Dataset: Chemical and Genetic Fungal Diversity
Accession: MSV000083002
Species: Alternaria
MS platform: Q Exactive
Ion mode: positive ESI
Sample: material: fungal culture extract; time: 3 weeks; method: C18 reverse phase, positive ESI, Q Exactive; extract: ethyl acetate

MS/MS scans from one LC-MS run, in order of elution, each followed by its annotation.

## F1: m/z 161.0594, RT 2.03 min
55.018 : 0.045 (C3H3O+)
69.070 : 0.038
79.054 : 0.083 (C6H7+ (C4H2O2 lost))
84.960 : 0.063
86.096 : 0.035
91.054 : 0.096 (C7H7+ (C3H2O2 lost))
103.054 : 0.048 (C8H7+ (C2H2O2 lost))
105.070 : 0.789 (C8H9+ (C2O2 lost))
106.073 : 0.043
115.054 : 0.084 (C9H7+ (CH2O2 lost))
117.070 : 0.048 (C9H9+ (CO2 lost))
119.049 : 0.128 (C8H7O+ (C2H2O lost))
119.085 : 0.035
120.044 : 0.030
120.081 : 0.034
133.065 : 0.694 (C9H9O+ (CO lost))
133.101 : 0.043
134.068 : 0.039
137.987 : 0.107
138.034 : 0.179
138.986 : 0.074
161.060 : 1.000 (C10H9O2+ precursor)
Annotation: Composition C10H9O2+; not identified further. Estimated probability 1.00.

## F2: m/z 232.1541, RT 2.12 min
72.080 : 0.117
81.069 : 0.105 (C6H9+)
86.096 : 0.081
95.085 : 0.171 (C7H11+)
97.065 : 0.270 (C6H9O+)
99.044 : 0.073 (C5H7O2+)
105.069 : 0.075 (C8H9+)
109.101 : 0.429 (C8H13+)
111.080 : 0.243 (C7H11O+)
115.075 : 0.103 (C6H11O2+)
123.080 : 0.236 (C8H11O+)
137.096 : 0.201 (C9H13O+ (C2H9NO3 lost))
139.075 : 1.000 (C8H11O2+ (C3H11NO2 lost))
151.074 : 0.094 (C9H11O2+ (C2H11NO2 lost))
177.090 : 0.198
181.085 : 0.078
190.061 : 0.115
191.069 : 0.213
197.079 : 0.086
197.117 : 0.288 (C11H17O3+ (H2O + NH3 lost))
205.085 : 0.278
214.086 : 0.070
Annotation: Likely formula C11H18O4 ([M+NH4]+, ion C11H22NO4+). Estimated probability 0.98.

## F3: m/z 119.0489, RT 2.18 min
53.039 : 0.019
60.045 : 0.013
65.039 : 0.061 (C5H5+ (C3H2O lost))
72.081 : 0.023
91.054 : 1.000 (C7H7+ (CO lost))
92.049 : 0.178
92.057 : 0.050
95.049 : 0.053
119.049 : 0.578 (C8H7O+ precursor)
Annotation: Composition C8H7O+; not identified further. Estimated probability 0.99.

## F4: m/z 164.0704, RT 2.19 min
79.054 : 0.126 (C6H7+ (C3H3NO2 lost))
91.054 : 0.043 (C7H7+ (C2H3NO2 lost))
93.070 : 0.036 (C7H9+ (C2HNO2 lost))
95.049 : 0.033 (C6H7O+ (C3H3NO lost))
105.070 : 0.052 (C8H9+ (CHNO2 lost))
107.049 : 0.029 (C7H7O+ (C2H3NO lost))
107.085 : 0.029
117.070 : 0.048
119.049 : 0.027 (C8H7O+ (CH3NO lost))
119.085 : 0.043
121.065 : 0.038 (C8H9O+ (HNCO lost))
123.044 : 0.245 (C7H7O2+ (C2H3N lost))
135.080 : 0.046
136.075 : 0.030 (C8H10NO+ (CO lost))
137.060 : 0.027 (C8H9O2+ (HCN lost))
139.982 : 0.036
140.030 : 0.032
140.982 : 0.027
146.059 : 0.028 (C9H8NO+ (H2O lost))
147.044 : 0.090 (C9H7O2+ (NH3 lost))
147.080 : 0.029
164.070 : 1.000 (C9H10NO2+ precursor)
Annotation: Ion formula probably C9H10NO2+. Estimated probability 0.78.

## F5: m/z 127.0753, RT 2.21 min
55.054 : 0.039
57.034 : 0.028
67.054 : 0.035
71.049 : 0.052 (C4H7O+ (C3H4O lost))
79.054 : 0.105 (C6H7+ (CH4O2 lost))
81.033 : 0.055 (C5H5O+ (C2H6O lost))
81.070 : 0.964 (C6H9+ (CH2O2 lost))
82.065 : 0.109
82.073 : 0.044
83.049 : 0.035
85.028 : 0.043 (C4H5O2+ (C3H6 lost))
85.051 : 0.044
85.065 : 0.059 (C5H9O+ (C2H2O lost))
86.096 : 0.065
99.044 : 0.032
99.080 : 0.041 (C6H11O+ (CO lost))
108.044 : 0.036
109.028 : 0.218
109.065 : 1.000 (C7H9O+ (H2O lost))
109.101 : 0.030
110.068 : 0.052
127.074 : 0.848 (C7H11O2+ precursor)
Annotation: Likely formula C7H10O2 ([M+H]+, ion C7H11O2+). Estimated probability 0.92.
Possible structures for C7H10O2 [M+H]+ (probability): 8% CC1CC(C)C(=O)C1=O; 8% 1-Cyclohexene-1-carboxylic acid, O=C(O)C1=CCCCC1; 5% 3,4-Dimethyl-1,2-cyclopentanedione, CC1CC(=O)C(=O)C1C; 5% 3-Methyl-1,2-cyclohexanedione, CC1CCCC(=O)C1=O; 3% 3,3-dimethylcyclopentane-1,2-dione, CC1(C)CCC(=O)C1=O; 71% something else
